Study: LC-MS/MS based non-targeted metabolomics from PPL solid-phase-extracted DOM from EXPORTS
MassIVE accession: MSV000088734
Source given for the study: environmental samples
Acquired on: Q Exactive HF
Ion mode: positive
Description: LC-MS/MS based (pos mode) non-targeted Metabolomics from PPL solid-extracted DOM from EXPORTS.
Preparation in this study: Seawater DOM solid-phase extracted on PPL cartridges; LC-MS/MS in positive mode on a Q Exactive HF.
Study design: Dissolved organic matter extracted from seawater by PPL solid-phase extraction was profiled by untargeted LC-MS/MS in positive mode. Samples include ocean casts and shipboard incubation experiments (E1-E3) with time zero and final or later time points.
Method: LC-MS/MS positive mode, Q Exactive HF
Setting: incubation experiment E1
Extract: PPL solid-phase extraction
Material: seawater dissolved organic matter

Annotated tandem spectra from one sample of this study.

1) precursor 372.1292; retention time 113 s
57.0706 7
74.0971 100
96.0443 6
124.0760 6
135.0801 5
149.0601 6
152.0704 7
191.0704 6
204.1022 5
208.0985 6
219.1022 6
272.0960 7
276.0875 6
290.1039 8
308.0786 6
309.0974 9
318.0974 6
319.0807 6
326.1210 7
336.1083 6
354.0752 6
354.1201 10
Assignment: C16H22NO9+; most likely C16H21NO9 as [M+H]+. No structure assigned. Estimated probability 0.87.
Peak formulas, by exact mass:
m/z 57.0706 C4H9+
m/z 74.0971 C4H12N+
m/z 96.0443 C5H6NO+
m/z 124.0760 C7H10NO+
m/z 135.0801 C9H11O+
m/z 149.0601 C9H9O2+
m/z 152.0704 C8H10NO2+
m/z 191.0704 C11H11O3+
m/z 204.1022 C12H14NO2+
m/z 219.1022 C13H15O3+
m/z 276.0875 C14H14NO5+
m/z 290.1039 C15H16NO5+
m/z 309.0974 C15H17O7+
m/z 318.0974 C16H16NO6+
m/z 336.1083 C16H18NO7+
m/z 354.1201 C16H20NO8+

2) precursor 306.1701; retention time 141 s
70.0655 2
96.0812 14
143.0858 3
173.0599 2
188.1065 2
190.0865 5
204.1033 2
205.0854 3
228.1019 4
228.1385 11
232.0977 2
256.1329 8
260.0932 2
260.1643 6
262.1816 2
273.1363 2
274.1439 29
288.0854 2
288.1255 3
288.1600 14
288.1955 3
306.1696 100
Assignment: C17H24NO4+; most likely C17H23NO4 as [M+H]+. No structure assigned. Estimated probability 0.85.
Peak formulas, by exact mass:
m/z 70.0655 C4H8N+
m/z 96.0812 C6H10N+
m/z 143.0858 C11H11+
m/z 173.0599 C11H9O2+
m/z 190.0865 C11H12NO2+
m/z 204.1033 C12H14NO2+
m/z 228.1019 C14H14NO2+
m/z 228.1385 C15H18NO+
m/z 232.0977 C13H14NO3+
m/z 260.1643 C16H22NO2+
m/z 262.1816 C16H24NO2+
m/z 274.1439 C16H20NO3+
m/z 288.1600 C17H22NO3+
m/z 306.1696 C17H24NO4+ (precursor)

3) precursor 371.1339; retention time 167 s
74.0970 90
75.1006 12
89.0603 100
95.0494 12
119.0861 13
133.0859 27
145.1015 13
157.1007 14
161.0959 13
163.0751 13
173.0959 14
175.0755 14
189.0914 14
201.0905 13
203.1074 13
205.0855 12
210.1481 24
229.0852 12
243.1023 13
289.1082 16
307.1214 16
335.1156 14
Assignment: The ion is C17H23O9+. Estimated probability 0.91.
Peak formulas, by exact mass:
m/z 89.0603 C4H9O2+
m/z 95.0494 C6H7O+
m/z 119.0861 C9H11+
m/z 133.0859 C6H13O3+
m/z 145.1015 C11H13+
m/z 157.1007 C12H13+
m/z 161.0959 C11H13O+
m/z 163.0751 C10H11O2+
m/z 173.0959 C12H13O+
m/z 175.0755 C11H11O2+
m/z 189.0914 C12H13O2+
m/z 203.1074 C13H15O2+
m/z 243.1023 C15H15O3+
m/z 289.1082 C16H17O5+

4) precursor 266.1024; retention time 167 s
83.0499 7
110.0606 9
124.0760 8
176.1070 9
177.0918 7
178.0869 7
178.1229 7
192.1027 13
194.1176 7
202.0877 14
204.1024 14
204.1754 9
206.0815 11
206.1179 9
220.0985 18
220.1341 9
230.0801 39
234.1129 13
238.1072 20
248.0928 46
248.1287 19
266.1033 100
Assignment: The ion is C13H16NO5+. Estimated probability 0.99.
Peak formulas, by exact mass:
m/z 83.0499 C5H7O+
m/z 110.0606 C6H8NO+
m/z 124.0760 C7H10NO+
m/z 176.1070 C11H14NO+
m/z 177.0918 C11H13O2+
m/z 178.0869 C10H12NO2+
m/z 178.1229 C11H16NO+
m/z 192.1027 C11H14NO2+
m/z 194.1176 C11H16NO2+
m/z 202.0877 C12H12NO2+
m/z 204.1024 C12H14NO2+
m/z 206.0815 C11H12NO3+
m/z 220.0985 C12H14NO3+
m/z 238.1072 C12H16NO4+
m/z 248.0928 C13H14NO4+
m/z 266.1033 C13H16NO5+ (precursor)

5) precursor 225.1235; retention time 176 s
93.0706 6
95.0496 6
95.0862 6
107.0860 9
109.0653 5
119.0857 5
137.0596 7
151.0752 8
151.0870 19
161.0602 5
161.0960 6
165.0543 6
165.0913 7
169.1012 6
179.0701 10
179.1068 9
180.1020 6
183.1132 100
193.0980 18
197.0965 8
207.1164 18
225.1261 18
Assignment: The ion is C11H17N2O3+. Estimated probability 1.00.
Peak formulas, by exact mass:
m/z 93.0706 C7H9+
m/z 95.0496 C6H7O+
m/z 95.0862 C7H11+
m/z 107.0860 C8H11+
m/z 109.0653 C7H9O+
m/z 119.0857 C9H11+
m/z 137.0596 C8H9O2+
m/z 151.0752 C9H11O2+
m/z 151.0870 C8H11N2O+
m/z 161.0602 C10H9O2+
m/z 165.0543 C9H9O3+
m/z 165.0913 C10H13O2+
m/z 179.0701 C10H11O3+
m/z 180.1020 C10H14NO2+
m/z 183.1132 C9H15N2O2+
m/z 193.0980 C10H13N2O2+
m/z 225.1261 C11H17N2O3+ (precursor)

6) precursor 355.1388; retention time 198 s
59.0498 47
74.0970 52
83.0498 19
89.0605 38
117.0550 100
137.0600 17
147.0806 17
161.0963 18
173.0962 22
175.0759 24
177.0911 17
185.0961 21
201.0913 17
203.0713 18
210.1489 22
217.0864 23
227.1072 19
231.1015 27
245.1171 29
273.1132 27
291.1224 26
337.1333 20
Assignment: C17H23O8+; most likely C17H22O8 as [M+H]+. No structure assigned. Estimated probability 0.95.
Peak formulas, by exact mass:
m/z 59.0498 C3H7O+
m/z 83.0498 C5H7O+
m/z 89.0605 C4H9O2+
m/z 117.0550 C5H9O3+
m/z 137.0600 C8H9O2+
m/z 147.0806 C10H11O+
m/z 161.0963 C11H13O+
m/z 173.0962 C12H13O+
m/z 175.0759 C11H11O2+
m/z 177.0911 C11H13O2+
m/z 185.0961 C13H13O+
m/z 201.0913 C13H13O2+
m/z 203.0713 C12H11O3+
m/z 217.0864 C13H13O3+
m/z 227.1072 C15H15O2+
m/z 231.1015 C14H15O3+
m/z 245.1171 C15H17O3+
m/z 273.1132 C16H17O4+

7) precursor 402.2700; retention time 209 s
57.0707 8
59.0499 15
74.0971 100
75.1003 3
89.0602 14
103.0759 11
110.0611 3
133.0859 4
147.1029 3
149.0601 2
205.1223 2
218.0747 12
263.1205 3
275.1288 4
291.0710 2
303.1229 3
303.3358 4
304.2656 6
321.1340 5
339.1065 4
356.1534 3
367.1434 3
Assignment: The ion is C17H40NO9+. Likely class: Organooxygen compounds. Estimated probability 0.97.
Peak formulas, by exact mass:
m/z 57.0707 C4H9+
m/z 59.0499 C3H7O+
m/z 89.0602 C4H9O2+
m/z 103.0759 C5H11O2+
m/z 133.0859 C6H13O3+

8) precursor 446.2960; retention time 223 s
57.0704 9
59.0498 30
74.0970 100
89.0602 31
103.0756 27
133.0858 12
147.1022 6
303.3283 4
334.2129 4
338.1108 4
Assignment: The ion is C19H44NO10+. Likely class: Organooxygen compounds. Estimated probability 0.99.
Peak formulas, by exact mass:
m/z 57.0704 C4H9+
m/z 59.0498 C3H7O+
m/z 89.0602 C4H9O2+
m/z 103.0756 C5H11O2+
m/z 133.0858 C6H13O3+
m/z 147.1022 C7H15O3+
